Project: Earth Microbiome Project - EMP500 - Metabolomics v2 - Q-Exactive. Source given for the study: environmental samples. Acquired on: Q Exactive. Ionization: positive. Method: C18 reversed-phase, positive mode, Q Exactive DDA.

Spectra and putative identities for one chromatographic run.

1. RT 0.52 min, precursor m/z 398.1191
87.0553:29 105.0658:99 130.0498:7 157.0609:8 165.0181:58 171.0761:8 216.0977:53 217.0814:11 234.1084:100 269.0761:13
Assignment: Level 4: C16H19N3O9 | [M+H]+.
Peaks:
  87.0553 C3H7N2O+
  105.0658 C3H9N2O2+
  130.0498 C5H8NO3+
  157.0609 C6H9N2O3+
  165.0181 C8H5O4+
  171.0761 C7H11N2O3+
  216.0977 C8H14N3O4+ (loss of C8H6O5)
  217.0814 C8H13N2O5+ (loss of C8H7NO4)
  234.1084 C8H16N3O5+ (loss of C8H4O4)
  269.0761 C11H13N2O6+ (loss of C5H7NO3)

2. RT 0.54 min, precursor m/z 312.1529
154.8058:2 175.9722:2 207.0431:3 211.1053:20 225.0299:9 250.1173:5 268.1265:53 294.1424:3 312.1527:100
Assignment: Likely formula C12H23N3O5 ([M+Na]+, ion C12H23N3NaO5+). Confidence 0.97.
Peaks:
  211.1053 C8H16N2NaO3+ (loss of C4H7NO2)
  268.1265 C10H19N3NaO4+ (loss of C2H4O)
  294.1424 C12H21N3NaO4+ (loss of H2O)
  312.1527 C12H23N3NaO5+ (precursor)

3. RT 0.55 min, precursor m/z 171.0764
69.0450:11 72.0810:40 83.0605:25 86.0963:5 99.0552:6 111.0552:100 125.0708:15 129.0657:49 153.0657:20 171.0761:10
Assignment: Ion formula C7H11N2O3+; adduct and structure open. Confidence 0.99.
Peaks:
  69.0450 C3H5N2+ (loss of C4H6O3)
  72.0810 C4H10N+ (loss of C3HNO3)
  83.0605 C4H7N2+ (loss of C3H4O3)
  99.0552 C4H7N2O+ (loss of C3H4O2)
  111.0552 C5H7N2O+ (loss of C2H4O2)
  125.0708 C6H9N2O+ (loss of CH2O2)
  129.0657 C5H9N2O2+ (loss of C2H2O)
  153.0657 C7H9N2O2+ (loss of H2O)
  171.0761 C7H11N2O3+ (precursor)

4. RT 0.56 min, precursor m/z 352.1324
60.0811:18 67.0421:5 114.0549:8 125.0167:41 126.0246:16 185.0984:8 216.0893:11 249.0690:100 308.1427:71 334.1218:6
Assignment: Ion formula probably C16H22N3O4S+. Confidence 0.59.
Peaks:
  60.0811 C3H10N+
  114.0549 C5H8NO2+
  125.0167 C5H5N2S+
  126.0246 C5H6N2S+•
  216.0893 C12H12N2O2+•
  249.0690 C12H13N2O2S+ (loss of C4H9NO2)
  308.1427 C15H22N3O2S+ (loss of CO2)
  334.1218 C16H20N3O3S+ (loss of H2O)

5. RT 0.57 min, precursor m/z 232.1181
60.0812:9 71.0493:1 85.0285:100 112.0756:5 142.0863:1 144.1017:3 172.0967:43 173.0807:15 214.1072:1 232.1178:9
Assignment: Ion formula probably C10H18NO5+. This ion alone may not settle the call. Confidence 0.71.
Peaks:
  85.0285 C4H5O2+ (loss of C6H13NO3)
  172.0967 C8H14NO3+ (loss of C2H4O2)
  173.0807 C8H13O4+ (loss of C2H5NO)
  232.1178 C10H18NO5+ (precursor)

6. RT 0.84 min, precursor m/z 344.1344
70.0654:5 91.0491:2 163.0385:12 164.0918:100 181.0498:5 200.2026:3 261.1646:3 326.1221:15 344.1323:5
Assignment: Ion formula probably C15H22NO8+. Confidence 0.87.
Peaks:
  70.0654 C4H8N+
  163.0385 C9H7O3+ (loss of C6H15NO5)
  164.0918 C6H14NO4+ (loss of C9H8O4)
  181.0498 C9H9O4+ (loss of C6H13NO4)
  344.1323 C15H22NO8+ (precursor)

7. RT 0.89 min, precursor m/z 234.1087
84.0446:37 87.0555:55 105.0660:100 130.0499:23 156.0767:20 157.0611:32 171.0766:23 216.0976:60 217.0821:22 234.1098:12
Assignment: Likely formula C8H15N3O5 ([M+H]+, ion C8H16N3O5+). Likely class: Carboxylic acids and derivatives. Confidence 1.00.
Peaks:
  84.0446 C4H6NO+ (loss of C4H10N2O4)
  87.0555 C3H7N2O+ (loss of C5H9NO4)
  105.0660 C3H9N2O2+ (loss of C5H7NO3)
  130.0499 C5H8NO3+ (loss of C3H8N2O2)
  156.0767 C6H10N3O2+ (loss of C2H6O3)
  157.0611 C6H9N2O3+ (loss of C2H7NO2)
  171.0766 C7H11N2O3+ (loss of CH5NO2)
  216.0976 C8H14N3O4+ (loss of H2O)
  217.0821 C8H13N2O5+ (loss of NH3)
  234.1098 C8H16N3O5+ (precursor)
Structure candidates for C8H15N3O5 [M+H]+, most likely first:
  0.09 NC(CCC(=O)NNCCC(=O)O)C(=O)O (in silico)
  0.08 Serinyl-Gamma-glutamate, NC(CCC(=O)NC(=O)C(N)CO)C(=O)O
  0.03 NCC(NC(=O)CCC(N)C(=O)O)C(=O)O
  0.80 other

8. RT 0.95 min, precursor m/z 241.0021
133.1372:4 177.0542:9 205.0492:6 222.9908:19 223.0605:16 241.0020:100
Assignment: No confident match or formula.

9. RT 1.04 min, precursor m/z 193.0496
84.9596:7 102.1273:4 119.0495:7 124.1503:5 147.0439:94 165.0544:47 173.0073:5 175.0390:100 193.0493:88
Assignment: Ion formula C10H9O4+; adduct and structure open. Confidence 1.00.
Peaks:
  119.0495 C8H7O+ (loss of C2H2O3)
  147.0439 C9H7O2+ (loss of CH2O2)
  165.0544 C9H9O3+ (loss of CO)
  175.0390 C10H7O3+ (loss of H2O)
  193.0493 C10H9O4+ (precursor)

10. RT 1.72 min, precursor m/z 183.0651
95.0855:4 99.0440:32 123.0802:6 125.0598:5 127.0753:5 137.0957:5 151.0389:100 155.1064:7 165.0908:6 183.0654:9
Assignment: Likely formula C9H10O4 ([M+H]+, ion C9H11O4+). Confidence 0.96.
Peaks:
  95.0855 C7H11+ (loss of C2O4)
  99.0440 C5H7O2+ (loss of C4H4O2)
  125.0598 C7H9O2+ (loss of C2H2O2)
  127.0753 C7H11O2+ (loss of C2O2)
  151.0389 C8H7O3+ (loss of CH4O)
  183.0654 C9H11O4+ (precursor)

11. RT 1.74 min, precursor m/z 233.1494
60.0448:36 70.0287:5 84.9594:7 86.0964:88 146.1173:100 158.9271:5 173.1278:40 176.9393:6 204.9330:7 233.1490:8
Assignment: Likely formula C10H20N2O4 ([M+H]+, ion C10H21N2O4+). Confidence 0.97.
Peaks:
  60.0448 C2H6NO+ (loss of C8H15NO3)
  70.0287 C3H4NO+ (loss of C7H17NO3)
  86.0964 C5H12N+ (loss of C5H9NO4)
  146.1173 C7H16NO2+ (loss of C3H5NO2)
  173.1278 C8H17N2O2+ (loss of C2H4O2)
  233.1490 C10H21N2O4+ (precursor)
Structure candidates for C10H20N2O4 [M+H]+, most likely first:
  0.12 CCC(C)C(NC(=O)C(N)CO)C(=O)OC (in silico)
  0.88 other

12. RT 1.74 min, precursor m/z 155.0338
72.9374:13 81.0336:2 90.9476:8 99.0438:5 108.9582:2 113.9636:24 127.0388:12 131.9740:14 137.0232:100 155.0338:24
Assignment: 2,5-dihydroxybenzoic acid, C7H6O4, [M+H]+, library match (level 2). SMILES O=C(O)c1cc(O)ccc1O.
Peaks:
  81.0336 C5H5O+ (loss of C2H2O3)
  127.0388 C6H7O3+ (loss of CO)
  137.0232 C7H5O3+ (loss of H2O)
  155.0338 C7H7O4+ (precursor)

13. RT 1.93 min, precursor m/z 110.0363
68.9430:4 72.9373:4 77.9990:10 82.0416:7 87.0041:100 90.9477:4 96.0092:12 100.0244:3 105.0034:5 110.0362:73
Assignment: No annotation.

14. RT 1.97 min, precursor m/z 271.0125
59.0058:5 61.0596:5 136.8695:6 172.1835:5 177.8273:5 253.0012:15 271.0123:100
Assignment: Unassigned.

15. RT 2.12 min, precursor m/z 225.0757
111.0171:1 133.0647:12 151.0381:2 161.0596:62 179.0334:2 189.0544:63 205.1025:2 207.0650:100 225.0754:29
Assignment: Likely formula C11H12O5 ([M+H]+, ion C11H13O5+). Confidence 0.96.
Peaks:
  133.0647 C9H9O+ (loss of C2H4O4)
  161.0596 C10H9O2+ (loss of CH2O2 + H2O)
  189.0544 C11H9O3+ (loss of 2 H2O)
  207.0650 C11H11O4+ (loss of H2O)
  225.0754 C11H13O5+ (precursor)

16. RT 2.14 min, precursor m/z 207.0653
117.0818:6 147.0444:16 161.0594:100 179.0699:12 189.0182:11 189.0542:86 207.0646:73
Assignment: Ion formula C11H11O4+; adduct and structure open. Confidence 1.00.
Peaks:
  147.0444 C9H7O2+ (loss of C2H4O2)
  161.0594 C10H9O2+ (loss of CH2O2)
  179.0699 C10H11O3+ (loss of CO)
  189.0542 C11H9O3+ (loss of H2O)
  207.0646 C11H11O4+ (precursor)

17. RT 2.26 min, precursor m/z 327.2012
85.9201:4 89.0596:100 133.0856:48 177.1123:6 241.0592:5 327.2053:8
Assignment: heptaethylene glycol, OCCOCCOCCOCCOCCOCCOCCO; C14H30O8, [M+H]+. No standard was run. Confidence 0.97.
Peaks:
  89.0596 C4H9O2+ (piece *CCOCCO)
  133.0856 C6H13O3+ (piece *CCOCCOCCO)
  177.1123 C8H17O4+ (piece *CCOCCOCCOCCO)
Structure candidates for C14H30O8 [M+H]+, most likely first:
  0.97 heptaethylene glycol, OCCOCCOCCOCCOCCOCCOCCO
  0.03 other

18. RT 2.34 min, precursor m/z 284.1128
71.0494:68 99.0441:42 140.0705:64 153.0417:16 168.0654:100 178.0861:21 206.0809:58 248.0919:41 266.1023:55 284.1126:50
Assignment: Likely formula C13H17NO6 ([M+H]+, ion C13H18NO6+). Confidence 0.97.
Peaks:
  71.0494 C4H7O+
  99.0441 C5H7O2+ (loss of C8H11NO4)
  140.0705 C7H10NO2+ (loss of C6H8O4)
  153.0417 C7H7NO3+•
  168.0654 C8H10NO3+ (loss of C5H8O3)
  178.0861 C10H12NO2+ (loss of C3H6O4)
  206.0809 C11H12NO3+ (loss of C2H6O3)
  248.0919 C13H14NO4+ (loss of 2 H2O)
  266.1023 C13H16NO5+ (loss of H2O)
  284.1126 C13H18NO6+ (precursor)

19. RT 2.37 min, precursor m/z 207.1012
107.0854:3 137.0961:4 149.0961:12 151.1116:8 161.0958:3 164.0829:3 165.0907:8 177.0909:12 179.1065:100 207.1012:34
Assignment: Ion formula C12H15O3+; adduct and structure open. Confidence 1.00.
Peaks:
  137.0961 C9H13O+ (loss of C3H2O2)
  149.0961 C10H13O+ (loss of C2H2O2)
  151.1116 C10H15O+ (loss of C2O2)
  165.0907 C10H13O2+ (loss of C2H2O)
  177.0909 C11H13O2+ (loss of CH2O)
  179.1065 C11H15O2+ (loss of CO)
  207.1012 C12H15O3+ (precursor)

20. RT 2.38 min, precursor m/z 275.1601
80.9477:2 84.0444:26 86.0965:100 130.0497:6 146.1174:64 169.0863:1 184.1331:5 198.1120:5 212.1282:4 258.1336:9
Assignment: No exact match. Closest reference: gamma-Glutamylleucine, CC(C)CC(N=C(O)CCC(N)C(=O)O)C(=O)O ([M+H]+ 261.1445), shifted by +14.0157 (+CH2). So [M+H]+ of C12H22N2O5. Most simply one more CH2 (methylated form or homolog), position undetermined.
Peaks:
  84.0444 C4H6NO+ (loss of C8H17NO4)
  86.0965 C5H12N+ (loss of C7H11NO5)
  130.0497 C5H8NO3+ (loss of C7H15NO2)
  146.1174 C7H16NO2+ (loss of C5H7NO3)
  169.0863 C9H13O3+ (loss of C3H10N2O2)
  184.1331 C10H18NO2+ (loss of C2H5NO3)
  198.1120 C10H16NO3+ (loss of C2H7NO2)
  212.1282 C11H18NO3+ (loss of CH5NO2)
  258.1336 C12H20NO5+ (loss of NH3)
